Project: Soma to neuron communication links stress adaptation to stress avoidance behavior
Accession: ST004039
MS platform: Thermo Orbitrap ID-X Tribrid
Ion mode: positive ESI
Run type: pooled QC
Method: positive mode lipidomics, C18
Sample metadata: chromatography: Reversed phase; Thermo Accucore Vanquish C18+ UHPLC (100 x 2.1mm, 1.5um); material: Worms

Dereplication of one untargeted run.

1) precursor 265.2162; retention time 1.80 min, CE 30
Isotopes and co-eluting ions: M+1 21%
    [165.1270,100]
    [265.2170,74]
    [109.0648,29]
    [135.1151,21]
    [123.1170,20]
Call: The ion is C17H29O2+.
Peaks:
- 265.2170 C17H29O2+ precursor
- 165.1270 C11H17O+
- 123.1170 C9H15+
- 109.0648 C7H9O+
Possible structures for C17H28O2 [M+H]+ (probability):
- CC(=O)OC1CC23CC(C1C)C(C)(C)C2CCC3C: 0.07
- CC(C)=C1CC2(C)C(C)C(=O)C1CC2C(C)CCO: 0.05
- not listed: 0.88

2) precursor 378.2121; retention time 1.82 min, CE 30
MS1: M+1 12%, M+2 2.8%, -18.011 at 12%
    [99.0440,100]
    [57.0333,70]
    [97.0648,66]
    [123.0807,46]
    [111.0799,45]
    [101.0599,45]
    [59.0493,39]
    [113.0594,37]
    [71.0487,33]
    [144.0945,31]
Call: The ion is C17H32NO8+.
Peaks:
- 123.0807 C8H11O+
- 113.0594 C6H9O2+
- 111.0799 C7H11O+
- 101.0599 C5H9O2+
- 99.0440 C5H7O2+
- 97.0648 C6H9O+
- 71.0487 C4H7O+
- 59.0493 C3H7O+
- 57.0333 C3H5O+

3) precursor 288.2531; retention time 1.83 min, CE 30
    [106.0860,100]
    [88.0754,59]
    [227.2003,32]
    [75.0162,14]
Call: Lauryl diethanolamide, CCCCCCCCCCCC(=O)N(CCO)CCO or a close isomer (C16H33NO3, [M+H]+). Likely class: Fatty Acyls.
Peaks:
- 227.2003 C14H27O2+ (loss of C2H7NO)
- 106.0860 C4H12NO2+
- 88.0754 C4H10NO+
Possible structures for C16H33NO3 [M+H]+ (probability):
- Lauryl diethanolamide, CCCCCCCCCCCC(=O)N(CCO)CCO: 0.16
- not listed: 0.84

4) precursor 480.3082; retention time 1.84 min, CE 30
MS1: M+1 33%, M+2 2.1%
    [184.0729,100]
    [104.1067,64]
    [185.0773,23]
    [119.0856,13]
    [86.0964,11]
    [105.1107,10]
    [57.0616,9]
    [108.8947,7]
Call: [M+H]+ of LPC 15:1, C23H46NO7P (rule-based lipid annotation).
Peaks:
- 184.0729 C5H15NO4P+
- 119.0856 C9H11+
- 104.1067 C5H14NO+
- 86.0964 C5H12N+

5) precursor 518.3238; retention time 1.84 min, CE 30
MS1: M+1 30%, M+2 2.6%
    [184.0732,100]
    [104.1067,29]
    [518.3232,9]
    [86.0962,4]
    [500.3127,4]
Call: Fragments are those of a lysophosphatidylcholine. Mass fits LPC 18:3, C26H48NO7P, as [M+H]+.
Peaks:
- 518.3232 C26H49NO7P+ precursor
- 500.3127 C26H47NO6P+ (loss of H2O)
- 184.0732 C5H15NO4P+
- 104.1067 C5H14NO+
- 86.0962 C5H12N+

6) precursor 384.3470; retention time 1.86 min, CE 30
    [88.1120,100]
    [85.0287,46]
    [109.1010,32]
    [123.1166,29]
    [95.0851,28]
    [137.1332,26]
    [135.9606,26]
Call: The ion is C23H46NO3+.
Peaks:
- 137.1332 C10H17+
- 123.1166 C9H15+
- 109.1010 C8H13+
- 95.0851 C7H11+
- 88.1120 C5H14N+
- 85.0287 C4H5O2+

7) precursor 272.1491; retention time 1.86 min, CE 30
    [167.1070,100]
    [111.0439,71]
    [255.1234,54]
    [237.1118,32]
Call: C13H22NO5+; most likely C13H18O5 as [M+NH4]+. No structure assigned.
Peaks:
- 237.1118 C13H17O4+ (loss of H2O + NH3)
- 167.1070 C10H15O2+
- 111.0439 C6H7O2+

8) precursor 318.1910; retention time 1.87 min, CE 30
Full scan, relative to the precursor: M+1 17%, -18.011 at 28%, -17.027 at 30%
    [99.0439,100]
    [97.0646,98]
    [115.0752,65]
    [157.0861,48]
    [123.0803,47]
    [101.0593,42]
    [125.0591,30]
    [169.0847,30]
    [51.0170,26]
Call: The ion is C15H28NO6+.
Peaks:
- 169.0847 C9H13O3+
- 157.0861 C8H13O3+
- 125.0591 C7H9O2+
- 123.0803 C8H11O+
- 115.0752 C6H11O2+
- 101.0593 C5H9O2+
- 99.0439 C5H7O2+
- 97.0646 C6H9O+

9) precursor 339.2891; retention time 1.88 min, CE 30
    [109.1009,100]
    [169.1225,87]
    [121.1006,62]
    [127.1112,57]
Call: The ion is C21H39O3+. Possibly formed in the source.
Peaks:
- 169.1225 C10H17O2+
- 127.1112 C8H15O+
- 121.1006 C9H13+
- 109.1009 C8H13+

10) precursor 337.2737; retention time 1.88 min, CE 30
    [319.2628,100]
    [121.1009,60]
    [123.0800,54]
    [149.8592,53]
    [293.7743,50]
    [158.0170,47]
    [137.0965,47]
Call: The ion is C21H37O3+.
Peaks:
- 319.2628 C21H35O2+ (loss of H2O)
- 137.0965 C9H13O+
- 123.0800 C8H11O+
- 121.1009 C9H13+

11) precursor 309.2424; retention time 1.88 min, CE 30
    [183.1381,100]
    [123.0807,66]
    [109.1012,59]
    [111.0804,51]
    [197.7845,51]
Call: The ion is C19H33O3+.
Peaks:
- 183.1381 C11H19O2+
- 123.0807 C8H11O+
- 111.0804 C7H11O+
- 109.1012 C8H13+

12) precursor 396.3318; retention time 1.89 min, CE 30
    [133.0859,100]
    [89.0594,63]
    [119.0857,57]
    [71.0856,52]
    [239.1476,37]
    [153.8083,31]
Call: C20H46NO6+; most likely C20H42O6 as [M+NH4]+. No structure assigned. Likely class: Organooxygen compounds.
Peaks:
- 239.1476 C10H23O6+
- 133.0859 C6H13O3+
- 119.0857 C9H11+
- 89.0594 C4H9O2+
- 71.0856 C5H11+
Possible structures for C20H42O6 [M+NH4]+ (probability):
- CCCCCCCCC(C)OCCOCCOCCOCCOCCO: 0.06
- 2-[2-[2-[2-(2-decoxyethoxy)ethoxy]ethoxy]ethoxy]ethanol, CCCCCCCCCCOCCOCCOCCOCCOCCO: 0.05
- not listed: 0.89

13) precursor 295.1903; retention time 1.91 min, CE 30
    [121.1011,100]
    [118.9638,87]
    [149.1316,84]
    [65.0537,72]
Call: The ion is C17H27O4+.
Peaks:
- 149.1316 C11H17+
- 121.1011 C9H13+
Possible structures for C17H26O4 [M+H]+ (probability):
- CC(C(=O)O)C(C)C(=O)OC1(C)C2CC3CC(C2)CC1C3: 0.18
- CC(=O)C(C)(CO)C(=O)OC1(C)C2CC3CC(C2)CC1C3: 0.04
- not listed: 0.78

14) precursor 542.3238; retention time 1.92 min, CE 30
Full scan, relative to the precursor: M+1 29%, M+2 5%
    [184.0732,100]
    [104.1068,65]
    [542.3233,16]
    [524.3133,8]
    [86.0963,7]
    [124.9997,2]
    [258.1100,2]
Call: Level 3: LPC 20:5 | C28H48NO7P | [M+H]+.
Peaks:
- 542.3233 C28H49NO7P+ precursor
- 524.3133 C28H47NO6P+ (loss of H2O)
- 184.0732 C5H15NO4P+
- 104.1068 C5H14NO+
- 86.0963 C5H12N+

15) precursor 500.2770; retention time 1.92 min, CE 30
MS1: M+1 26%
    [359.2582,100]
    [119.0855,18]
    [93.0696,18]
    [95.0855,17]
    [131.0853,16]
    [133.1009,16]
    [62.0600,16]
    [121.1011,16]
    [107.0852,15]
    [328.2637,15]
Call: Fragments are those of a lysophosphatidylethanolamine. Mass fits LPE 20:5, C25H42NO7P, as [M+H]+.
Peaks:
- 359.2582 C23H35O3+
- 328.2637 C22H34NO+
- 133.1009 C10H13+
- 131.0853 C10H11+
- 121.1011 C9H13+
- 119.0855 C9H11+
- 107.0852 C8H11+
- 95.0855 C7H11+
- 93.0696 C7H9+
- 62.0600 C2H8NO+

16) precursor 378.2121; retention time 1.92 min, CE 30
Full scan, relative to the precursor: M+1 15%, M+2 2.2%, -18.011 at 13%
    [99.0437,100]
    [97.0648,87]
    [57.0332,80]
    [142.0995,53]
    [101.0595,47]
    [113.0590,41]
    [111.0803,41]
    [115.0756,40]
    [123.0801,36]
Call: The ion is C17H32NO8+.
Peaks:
- 123.0801 C8H11O+
- 115.0756 C6H11O2+
- 113.0590 C6H9O2+
- 111.0803 C7H11O+
- 101.0595 C5H9O2+
- 99.0437 C5H7O2+
- 97.0648 C6H9O+
- 57.0332 C3H5O+

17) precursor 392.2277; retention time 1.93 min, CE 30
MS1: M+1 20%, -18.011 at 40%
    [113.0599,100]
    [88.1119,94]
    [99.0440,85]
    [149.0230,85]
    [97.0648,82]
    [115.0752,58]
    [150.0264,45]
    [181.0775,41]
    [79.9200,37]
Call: Tentative composition C18H34NO8+.
Peaks:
- 149.0230 C8H5O3+
- 115.0752 C6H11O2+
- 113.0599 C6H9O2+
- 99.0440 C5H7O2+
- 97.0648 C6H9O+
- 88.1119 C5H14N+

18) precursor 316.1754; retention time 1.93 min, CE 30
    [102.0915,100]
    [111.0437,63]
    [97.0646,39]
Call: The ion is C15H26NO6+.
Peaks:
- 111.0437 C6H7O2+
- 102.0915 C5H12NO+
- 97.0646 C6H9O+

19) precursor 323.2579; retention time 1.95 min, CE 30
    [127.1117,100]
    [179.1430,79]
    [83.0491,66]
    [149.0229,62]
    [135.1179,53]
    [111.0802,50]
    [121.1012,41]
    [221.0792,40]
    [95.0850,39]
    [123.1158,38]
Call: C20H35O3+; most likely C20H34O3 as [M+H]+. No structure assigned.
Peaks:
- 179.1430 C12H19O+
- 127.1117 C8H15O+
- 123.1158 C9H15+
- 121.1012 C9H13+
- 111.0802 C7H11O+
- 95.0850 C7H11+
- 83.0491 C5H7O+
Possible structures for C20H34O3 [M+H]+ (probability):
- CC=C(C)C(=O)CC1C(C)(O)CCC2(O)C(C)(C)CCCC12C: 0.09
- 3,7,11-trimethyl-12-(oxan-2-yloxy)dodeca-1,6,10-trien-3-ol, C=CC(C)(O)CCC=C(C)CCC=C(C)COC1CCCCO1: 0.05
- C=C1CCC2OC2(C)CCC(C(C)C)C=CC(C)(O)CCC1O: 0.04
- not listed: 0.82

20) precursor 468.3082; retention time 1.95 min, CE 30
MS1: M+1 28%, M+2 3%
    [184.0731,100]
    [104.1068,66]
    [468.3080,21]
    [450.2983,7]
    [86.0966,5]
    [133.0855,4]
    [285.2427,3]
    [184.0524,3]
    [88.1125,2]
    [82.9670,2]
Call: Fragments are those of a lysophosphatidylcholine. Mass fits LPC 14:0, C22H46NO7P, as [M+H]+.
Peaks:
- 468.3080 C22H47NO7P+ precursor
- 450.2983 C22H45NO6P+ (loss of H2O)
- 184.0731 C5H15NO4P+
- 104.1068 C5H14NO+
- 86.0966 C5H12N+

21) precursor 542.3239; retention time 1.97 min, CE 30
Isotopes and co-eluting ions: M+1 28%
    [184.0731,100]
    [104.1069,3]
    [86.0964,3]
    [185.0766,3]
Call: Fragments are those of a lysophosphatidylcholine. Mass fits LPC 20:5, C28H48NO7P, as [M+H]+.
Peaks:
- 184.0731 C5H15NO4P+

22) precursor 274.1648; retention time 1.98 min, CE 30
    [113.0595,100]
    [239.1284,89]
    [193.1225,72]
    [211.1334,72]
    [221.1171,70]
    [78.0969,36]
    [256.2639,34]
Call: C13H24NO5+; most likely C13H20O5 as [M+NH4]+. No structure assigned.
Peaks:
- 221.1171 C13H17O3+ (loss of 2 H2O + NH3)
- 211.1334 C12H19O3+ (loss of CH5NO2)
- 193.1225 C12H17O2+ (loss of CH7NO3)
- 113.0595 C6H9O2+

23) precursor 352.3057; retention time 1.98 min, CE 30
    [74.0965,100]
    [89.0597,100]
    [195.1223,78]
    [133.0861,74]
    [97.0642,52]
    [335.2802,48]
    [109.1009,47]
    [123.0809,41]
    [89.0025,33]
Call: The ion is C18H42NO5+. Likely class: Organooxygen compounds.
Peaks:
- 195.1223 C8H19O5+
- 123.0809 C8H11O+
- 109.1009 C8H13+
- 97.0642 C6H9O+

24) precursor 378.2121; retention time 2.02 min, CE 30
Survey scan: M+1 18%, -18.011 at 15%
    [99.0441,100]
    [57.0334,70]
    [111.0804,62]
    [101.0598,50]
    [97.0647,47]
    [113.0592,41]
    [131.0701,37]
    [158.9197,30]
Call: C17H32NO8+; most likely C17H28O8 as [M+NH4]+. No structure assigned.
Peaks:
- 131.0701 C6H11O3+
- 113.0592 C6H9O2+
- 111.0804 C7H11O+
- 101.0598 C5H9O2+
- 99.0441 C5H7O2+
- 97.0647 C6H9O+
- 57.0334 C3H5O+
Possible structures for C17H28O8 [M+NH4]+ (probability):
- C(OCC(COCC1CO1)(COCC1CO1)COCC1CO1)C1CO1: 0.29
- CCC(=O)OCC(COC(=O)CC)(COC(=O)CC)COC(=O)CC: 0.05
- not listed: 0.66

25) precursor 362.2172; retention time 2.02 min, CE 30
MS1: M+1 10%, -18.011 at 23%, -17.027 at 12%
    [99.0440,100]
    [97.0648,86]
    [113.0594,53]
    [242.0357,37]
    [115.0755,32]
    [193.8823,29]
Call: The ion is C17H32NO7+.
Peaks:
- 115.0755 C6H11O2+
- 113.0594 C6H9O2+
- 99.0440 C5H7O2+
- 97.0648 C6H9O+
Possible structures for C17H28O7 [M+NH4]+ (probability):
- [6-oxo-6-(2-prop-2-enoyloxyethoxy)hexyl] 6-hydroxyhexanoate, C=CC(=O)OCCOC(=O)CCCCCOC(=O)CCCCCO: 0.11
- C=CC(=O)OCCCOC(C1COC(C)(C)O1)C1COC(C)(C)O1: 0.04
- not listed: 0.85

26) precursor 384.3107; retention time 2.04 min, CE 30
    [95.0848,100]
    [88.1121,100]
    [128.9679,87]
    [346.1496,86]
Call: The ion is C22H42NO4+.
Peaks:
- 95.0848 C7H11+
- 88.1121 C5H14N+

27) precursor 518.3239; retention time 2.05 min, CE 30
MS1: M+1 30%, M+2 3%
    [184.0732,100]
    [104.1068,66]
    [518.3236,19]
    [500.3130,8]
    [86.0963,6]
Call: Level 3: LPC 18:3 | C26H48NO7P | [M+H]+.
Peaks:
- 518.3236 C26H49NO7P+ precursor
- 500.3130 C26H47NO6P+ (loss of H2O)
- 184.0732 C5H15NO4P+
- 104.1068 C5H14NO+
- 86.0963 C5H12N+

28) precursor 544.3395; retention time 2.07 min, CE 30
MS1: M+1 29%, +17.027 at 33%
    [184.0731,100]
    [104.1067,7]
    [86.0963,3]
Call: Lipid: LPC 20:4 (C28H50NO7P, [M+H]+).
Peaks:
- 184.0731 C5H15NO4P+
- 104.1067 C5H14NO+

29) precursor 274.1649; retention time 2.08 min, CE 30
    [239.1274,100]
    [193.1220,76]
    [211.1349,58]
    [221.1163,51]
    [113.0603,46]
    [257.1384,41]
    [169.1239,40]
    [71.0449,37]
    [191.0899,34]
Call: C13H24NO5+; most likely C13H20O5 as [M+NH4]+. No structure assigned.
Peaks:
- 257.1384 C13H21O5+ (loss of NH3)
- 239.1274 C13H19O4+ (loss of H2O + NH3)
- 221.1163 C13H17O3+ (loss of 2 H2O + NH3)
- 193.1220 C12H17O2+ (loss of CH7NO3)
- 113.0603 C6H9O2+

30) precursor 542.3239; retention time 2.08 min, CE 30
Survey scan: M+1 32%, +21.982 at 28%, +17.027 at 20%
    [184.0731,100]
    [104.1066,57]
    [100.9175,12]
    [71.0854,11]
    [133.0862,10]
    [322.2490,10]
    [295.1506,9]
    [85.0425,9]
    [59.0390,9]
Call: LPC 20:5, C28H48NO7P, [M+H]+; lysophosphatidylcholine by its class-specific fragments.
Peaks:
- 322.2490 C16H37NO3P+
- 184.0731 C5H15NO4P+
- 104.1066 C5H14NO+
- 71.0854 C5H11+

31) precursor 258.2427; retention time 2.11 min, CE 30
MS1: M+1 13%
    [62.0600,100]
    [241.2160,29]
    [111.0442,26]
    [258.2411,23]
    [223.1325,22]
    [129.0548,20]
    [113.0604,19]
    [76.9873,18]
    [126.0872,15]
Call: Level 3: NAE 13:0 | C15H31NO2 | [M+H]+.
Peaks:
- 258.2411 C15H32NO2+ precursor
- 241.2160 C15H29O2+ (loss of NH3)
- 113.0604 C6H9O2+
- 62.0600 C2H8NO+

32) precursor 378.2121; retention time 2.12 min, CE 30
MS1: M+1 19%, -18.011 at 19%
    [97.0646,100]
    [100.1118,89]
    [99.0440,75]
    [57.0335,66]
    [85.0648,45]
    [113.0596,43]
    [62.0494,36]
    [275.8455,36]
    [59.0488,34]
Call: Tentative composition C17H32NO8+.
Peaks:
- 113.0596 C6H9O2+
- 100.1118 C6H14N+
- 99.0440 C5H7O2+
- 97.0646 C6H9O+
- 85.0648 C5H9O+
- 59.0488 C3H7O+
- 57.0335 C3H5O+

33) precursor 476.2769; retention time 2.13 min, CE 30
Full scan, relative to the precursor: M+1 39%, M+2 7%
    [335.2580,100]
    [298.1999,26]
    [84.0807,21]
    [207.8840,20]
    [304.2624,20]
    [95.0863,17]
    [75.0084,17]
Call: [M+H]+ of LPE 18:3, C23H42NO7P (rule-based lipid annotation). Double-bond position and branching are not determined.
Peaks:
- 335.2580 C21H35O3+
- 304.2624 C20H34NO+
- 298.1999 C16H28NO4+
- 95.0863 C7H11+
- 84.0807 C5H10N+
- 75.0084 C2H3O3+

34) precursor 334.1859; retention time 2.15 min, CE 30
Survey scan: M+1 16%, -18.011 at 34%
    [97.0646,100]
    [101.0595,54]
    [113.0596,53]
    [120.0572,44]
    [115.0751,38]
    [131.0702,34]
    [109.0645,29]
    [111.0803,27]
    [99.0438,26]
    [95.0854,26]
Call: The ion is C15H28NO7+.
Peaks:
- 131.0702 C6H11O3+
- 120.0572 C8H8O+•
- 115.0751 C6H11O2+
- 113.0596 C6H9O2+
- 111.0803 C7H11O+
- 109.0645 C7H9O+
- 101.0595 C5H9O2+
- 99.0438 C5H7O2+
- 97.0646 C6H9O+
- 95.0854 C7H11+

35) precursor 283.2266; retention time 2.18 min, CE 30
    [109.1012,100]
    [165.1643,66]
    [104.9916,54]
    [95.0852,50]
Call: The ion is C17H31O3+.
Peaks:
- 165.1643 C12H21+
- 109.1012 C8H13+
- 95.0852 C7H11+
Possible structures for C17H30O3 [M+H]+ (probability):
- [(4E)-5,9-dimethyldeca-4,8-dienyl] 2-methylpropyl carbonate, CC(C)=CCCC(C)=CCCCOC(=O)OCC(C)C: 0.09
- CC=CCCC(C)=CCCC(C)OC(=O)OCC(C)C: 0.05
- not listed: 0.86

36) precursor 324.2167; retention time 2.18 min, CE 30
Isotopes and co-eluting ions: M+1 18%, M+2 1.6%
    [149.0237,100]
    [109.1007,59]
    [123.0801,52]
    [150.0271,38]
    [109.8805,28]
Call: The ion is C18H30NO4+. Likely class: Benzene and substituted derivatives.
Peaks:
- 149.0237 C8H5O3+
- 123.0801 C8H11O+
- 109.1007 C8H13+
Possible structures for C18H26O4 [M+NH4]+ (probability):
- Dipentyl phthalate, CCCCCOC(=O)c1ccccc1C(=O)OCCCCC: 0.26
- not listed: 0.74

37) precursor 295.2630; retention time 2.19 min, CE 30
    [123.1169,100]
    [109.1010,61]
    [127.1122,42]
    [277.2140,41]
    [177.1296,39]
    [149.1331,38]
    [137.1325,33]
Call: The ion is C19H35O2+.
Peaks:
- 149.1331 C11H17+
- 137.1325 C10H17+
- 127.1122 C8H15O+
- 123.1169 C9H15+
- 109.1010 C8H13+

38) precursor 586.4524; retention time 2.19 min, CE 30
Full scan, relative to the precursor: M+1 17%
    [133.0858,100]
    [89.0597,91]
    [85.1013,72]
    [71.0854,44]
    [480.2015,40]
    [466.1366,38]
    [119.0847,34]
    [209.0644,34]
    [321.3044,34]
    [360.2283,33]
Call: C29H64NO10+; most likely C29H60O10 as [M+NH4]+. No structure assigned. Likely class: Organooxygen compounds.
Peaks:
- 209.0644 C7H13O7+
- 133.0858 C6H13O3+
- 119.0847 C9H11+
- 89.0597 C4H9O2+
- 85.1013 C6H13+
- 71.0854 C5H11+
Possible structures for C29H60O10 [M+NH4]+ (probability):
- CCCCCCCCCCCOCCOCCOCCOCCOCCOCCOCCOCCOCCO: 0.50
- not listed: 0.50
